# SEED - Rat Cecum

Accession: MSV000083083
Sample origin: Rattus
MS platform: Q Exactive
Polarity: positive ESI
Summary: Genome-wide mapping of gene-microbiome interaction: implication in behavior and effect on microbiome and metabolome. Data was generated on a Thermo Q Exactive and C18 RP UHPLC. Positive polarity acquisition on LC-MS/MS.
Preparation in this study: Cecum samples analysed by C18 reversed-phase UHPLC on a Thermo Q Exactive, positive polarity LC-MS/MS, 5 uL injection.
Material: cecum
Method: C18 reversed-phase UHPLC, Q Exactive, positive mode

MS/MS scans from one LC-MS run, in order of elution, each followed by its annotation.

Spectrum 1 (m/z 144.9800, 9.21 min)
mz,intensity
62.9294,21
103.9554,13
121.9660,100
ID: Unknown.

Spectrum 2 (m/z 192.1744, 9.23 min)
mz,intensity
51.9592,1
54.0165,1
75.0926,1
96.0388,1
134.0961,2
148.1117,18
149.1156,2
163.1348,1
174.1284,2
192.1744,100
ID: The ion is C13H22N+. Estimated probability 1.00.
Peaks:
  192.1744 precursor
  148.1117 C10H14N+ loss of C3H8
  134.0961 C9H12N+ loss of C4H10

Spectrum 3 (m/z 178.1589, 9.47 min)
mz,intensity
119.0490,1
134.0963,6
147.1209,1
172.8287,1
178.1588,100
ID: Ion C12H20N+, likely [M+H]+ of C12H19N; structure open. Estimated probability 0.94.
Peaks:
  178.1588 precursor
  134.0963 C9H12N+ loss of C3H8

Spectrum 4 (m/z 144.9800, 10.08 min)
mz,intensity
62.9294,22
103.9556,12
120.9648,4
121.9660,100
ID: Unassigned.

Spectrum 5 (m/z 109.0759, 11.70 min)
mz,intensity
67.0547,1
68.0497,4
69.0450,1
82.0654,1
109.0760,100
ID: The ion is C6H9N2+. Estimated probability 1.00.
Peaks:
  109.0760 precursor
  82.0654 C5H8N+ loss of HCN
  69.0450 C3H5N2+ loss of C3H4
  68.0497 C4H6N+ loss of C2H3N
  67.0547 C5H7+ loss of CH2N2

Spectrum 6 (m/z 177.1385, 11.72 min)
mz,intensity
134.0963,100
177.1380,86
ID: Ion C11H17N2+, likely [M+H]+ of C11H16N2; structure open. Estimated probability 0.95.
Possible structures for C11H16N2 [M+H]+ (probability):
  0.11 1-(3-Methylphenyl)piperazine, Cc1cccc(N2CCNCC2)c1
  0.04 Ortho-Methylphenylpiperazine, Cc1ccccc1N1CCNCC1
  0.85 something else
Peaks:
  177.1380 precursor
  134.0963 C9H12N+ loss of C2H5N

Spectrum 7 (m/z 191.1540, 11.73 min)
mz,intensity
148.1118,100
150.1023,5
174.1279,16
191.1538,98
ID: Ion C12H19N2+, likely [M+H]+ of C12H18N2; structure open. Estimated probability 0.96.
Peaks:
  191.1538 precursor
  174.1279 C12H16N+ loss of NH3
  148.1118 C10H14N+ loss of C2H5N

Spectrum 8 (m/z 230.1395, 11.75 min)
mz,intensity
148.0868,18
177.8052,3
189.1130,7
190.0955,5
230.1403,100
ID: The ion is C12H16N5+. Estimated probability 0.90.
Peaks:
  230.1403 precursor
  189.1130 C10H13N4+ loss of C2H3N
  148.0868 C8H10N3+ loss of C4H6N2

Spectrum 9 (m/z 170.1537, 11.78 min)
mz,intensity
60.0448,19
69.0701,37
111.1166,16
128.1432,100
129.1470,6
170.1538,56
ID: The ion is C10H20NO+. Estimated probability 1.00.
Peaks:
  170.1538 precursor
  128.1432 C8H18N+ loss of C2H2O
  111.1166 C8H15+ loss of C2H5NO
  69.0701 C5H9+ loss of C5H11NO
  60.0448 C2H6NO+ loss of C8H14

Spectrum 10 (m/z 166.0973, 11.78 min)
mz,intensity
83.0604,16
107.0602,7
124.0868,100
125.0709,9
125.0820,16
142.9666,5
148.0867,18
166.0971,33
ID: Ion C8H12N3O+, likely [M+H]+ of C8H11N3O; structure open. Estimated probability 0.88.
Possible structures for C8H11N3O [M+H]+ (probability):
  0.09 N-(2,5-dimethylpyrimidin-4-yl)acetamide, CC(=O)Nc1nc(C)ncc1C (in silico)
  0.04 CC(=O)Nc1cnc(C)nc1C (in silico)
  0.04 CC(=O)Nc1nc(C)cnc1C (in silico)
  0.83 something else
Peaks:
  166.0971 precursor
  148.0867 C8H10N3+ loss of H2O
  125.0709 C6H9N2O+ loss of C2H3N
  124.0868 C6H10N3+ loss of C2H2O
  107.0602 C6H7N2+ loss of C2H5NO
  83.0604 C4H7N2+ loss of C4H5NO

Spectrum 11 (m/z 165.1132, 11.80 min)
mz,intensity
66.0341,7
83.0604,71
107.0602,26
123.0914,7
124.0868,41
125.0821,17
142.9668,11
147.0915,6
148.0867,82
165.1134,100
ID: The ion is C8H13N4+. Estimated probability 1.00.
Peaks:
  165.1134 precursor
  148.0867 C8H10N3+ loss of NH3
  125.0821 C5H9N4+ loss of C3H4
  124.0868 C6H10N3+ loss of C2H3N
  123.0914 C7H11N2+ loss of CH2N2
  107.0602 C6H7N2+ loss of C2H6N2
  83.0604 C4H7N2+ loss of C4H6N2
  66.0341 C4H4N+ loss of C4H9N3

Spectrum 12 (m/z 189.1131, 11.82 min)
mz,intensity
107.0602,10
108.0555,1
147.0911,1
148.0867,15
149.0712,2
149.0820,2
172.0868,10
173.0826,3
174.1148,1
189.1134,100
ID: The ion is C10H13N4+. Estimated probability 1.00.
Peaks:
  189.1134 precursor
  173.0826 C9H9N4+ loss of CH4
  172.0868 C10H10N3+ loss of NH3
  149.0820 C7H9N4+ loss of C3H4
  148.0867 C8H10N3+ loss of C2H3N
  147.0911 C9H11N2+ loss of CH2N2
  108.0555 C5H6N3+ loss of C5H7N
  107.0602 C6H7N2+ loss of C4H6N2
